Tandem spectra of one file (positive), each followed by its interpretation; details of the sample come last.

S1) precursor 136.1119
{"ms2": [[136.112,100,"C9H14N+ precursor"],[91.055,9,"C7H7+ (loss of C2H7N)"],[121.088,5,"C8H11N+•"],[94.900,5],[118.967,3],[55.935,1],[116.972,1],[130.921,1],[67.913,1],[92.897,1]]}
Annotation: The ion is C9H14N+. It comes off at 41.7 min.

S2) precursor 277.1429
{"ms2": [[203.070,100,"C12H11O3+ (loss of C4H10O)"],[277.143,54,"C16H21O4+ precursor"],[221.081,52,"C12H13O4+ (loss of C4H8)"],[81.034,27,"C5H5O+ (loss of C11H16O3)"],[81.070,14,"C6H9+ (loss of C10H12O4)"],[69.071,12,"C5H9+"],[91.055,11,"C7H7+ (loss of C9H14O4)"],[259.133,11,"C16H19O3+ (loss of H2O)"],[93.070,10,"C7H9+ (loss of C9H12O4)"],[67.055,10,"C5H7+"]]}
Annotation: The ion is C16H21O4+. It comes off at 42.0 min.

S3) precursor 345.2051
{"ms2": [[219.101,100,"C13H15O3+ (loss of C8H14O)"],[181.049,22,"C9H9O4+ (loss of C12H20)"],[275.164,22],[345.204,15,"C21H29O4+ precursor"],[163.038,14],[203.070,6],[289.144,4],[57.071,3],[207.101,3]]}
Annotation: The ion is C21H29O4+. It comes off at 42.1 min.

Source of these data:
Instrument: Q Exactive
Sample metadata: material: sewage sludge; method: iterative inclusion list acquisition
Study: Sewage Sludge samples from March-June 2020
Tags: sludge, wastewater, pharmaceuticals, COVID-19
